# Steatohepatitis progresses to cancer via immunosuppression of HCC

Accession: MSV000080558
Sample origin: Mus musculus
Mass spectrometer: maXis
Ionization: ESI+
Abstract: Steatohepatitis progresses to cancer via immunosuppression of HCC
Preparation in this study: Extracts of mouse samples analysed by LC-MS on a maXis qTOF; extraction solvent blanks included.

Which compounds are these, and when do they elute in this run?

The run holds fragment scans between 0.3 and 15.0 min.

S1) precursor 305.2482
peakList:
  95.0860: 9.1  # C7H11+
  107.0871: 7.3  # C8H11+
  121.1021: 6.7  # C9H13+
  147.1165: 6.1  # C11H15+
  171.1139: 6.4
  177.1618: 8.7
  208.1489: 8.1
  217.1578: 6.7  # C15H21O+
  221.1549: 12.5  # C14H21O2+
  237.1843: 6.7  # C15H25O2+
  259.2050: 15.4  # C18H27O+
  269.2236: 8.3
  287.2366: 9.9  # C20H31O+
  305.2487: 100.0  # precursor
The ion is C20H33O2+. Estimated probability 1.00. Retention 9.7 min.

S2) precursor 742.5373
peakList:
  125.0035: 3.5
  184.0746: 100.0
  185.0758: 6.4
  313.2762: 3.5
  599.5023: 16.2
  600.5042: 9.5
  601.5199: 33.1  # C39H69O4+
  602.5251: 15.6
  739.5453: 4.2
  740.5216: 15.5
The ion is C41H77NO8P+. Likely class: Glycerophospholipids. Estimated probability 0.99. Retention 10.8 min.

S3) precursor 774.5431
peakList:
  146.9831: 58.1  # C4H4O4P+
  184.0745: 100.0
  185.0782: 13.2
  385.2746: 26.2
  386.2811: 9.6
  390.2817: 10.1  # C27H36NO+
  575.5063: 31.1  # C37H67O4+
  597.4846: 75.1
  633.5203: 10.6
  721.4783: 52.8
  770.5701: 13.6
  771.5658: 15.7
  772.5853: 9.8
  774.5414: 41.4  # precursor
The ion is C45H77NO7P+. Likely class: Glycerophospholipids. Estimated probability 0.91. Retention 10.8 min.

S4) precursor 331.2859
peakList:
  109.1025: 34.0  # C8H13+
  116.0699: 10.6
  119.0845: 31.5  # C9H11+
  137.1314: 10.3  # C10H17+
  151.1479: 13.1  # C11H19+
  165.1648: 15.9  # C12H21+
  178.1402: 12.8
  239.2387: 100.0  # C16H31O+
  240.2452: 23.4
  294.3192: 17.6
  312.3277: 69.4
  313.2736: 70.8  # C19H37O3+
  313.3331: 26.2
  314.2737: 26.2
The ion is C19H39O4+. Estimated probability 0.97. Retention 8.2 min.

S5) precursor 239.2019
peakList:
  83.0837: 13.0
  97.1030: 17.6  # C7H13+
  109.1020: 32.1  # C8H13+
  123.1181: 26.9  # C9H15+
  129.0927: 8.3  # C7H13O2+
  140.1154: 8.9
  147.1166: 12.1
  157.1242: 23.3  # C9H17O2+
  179.1828: 26.5
  183.1392: 21.3  # C11H19O2+
  203.1803: 37.7  # C15H23+
  221.1899: 100.0  # C15H25O+
  222.1954: 13.0
  239.2019: 60.5  # precursor
Likely formula C15H26O2 ([M+H]+, ion C15H27O2+). Estimated probability 0.93. Retention 8.1 min.

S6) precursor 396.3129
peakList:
  121.1023: 35.2  # C9H13+
  131.0870: 37.7  # C10H11+
  133.1006: 40.6  # C10H13+
  171.1249: 33.0
  189.1285: 32.2  # C13H17O+
  203.1789: 54.2  # C15H23+
  269.2262: 69.2  # C20H29+
  287.2401: 100.0  # C20H31O+
  288.2404: 32.2
  337.2014: 48.7
  352.3601: 75.1
  374.2585: 71.8
  374.7566: 40.3
  379.2838: 81.3  # C23H39O4+
The ion is C23H42NO4+. Estimated probability 1.00. Retention 9.1 min.

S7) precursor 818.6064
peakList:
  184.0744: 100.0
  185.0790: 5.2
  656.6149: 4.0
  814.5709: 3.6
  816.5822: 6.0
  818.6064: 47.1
Lipid: PC O-40:7 (C48H84NO7P, [M+H]+). Sum composition; the individual chains are not resolved. Retention 11.2 min.

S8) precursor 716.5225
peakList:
  184.0744: 100.0
  185.0782: 8.5
  575.5032: 54.6  # C37H67O4+
  576.5054: 25.9
  577.5114: 3.1
  713.5424: 3.3
  713.5754: 3.2
  713.6295: 3.1
  714.4974: 4.3
  714.5619: 5.0
  716.5236: 30.4  # precursor
The ion is C39H75NO8P+. Estimated probability 1.00. Retention 10.7 min.

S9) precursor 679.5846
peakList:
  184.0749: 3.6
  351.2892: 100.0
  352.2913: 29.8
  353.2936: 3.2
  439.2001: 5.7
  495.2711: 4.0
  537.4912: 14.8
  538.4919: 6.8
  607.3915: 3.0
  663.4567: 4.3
The ion is C40H80NaO6+. Likely class: Fatty Acyls. Estimated probability 0.93. Retention 10.4 min.

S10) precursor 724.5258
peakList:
  146.9838: 14.8  # C4H4O4P+
  184.0752: 79.0
  266.2851: 14.8  # C18H36N+
  269.2236: 12.0
  361.2743: 96.3  # C23H37O3+
  362.2799: 28.3
  364.2616: 54.9
  365.2592: 15.0
  429.3206: 11.8
  484.2769: 18.2
  542.5044: 13.0
  583.5130: 38.7  # C39H67O3+
  721.5084: 19.0
  724.5322: 100.0  # precursor
The ion is C41H75NO7P+. Estimated probability 0.94. Retention 8.3 min.
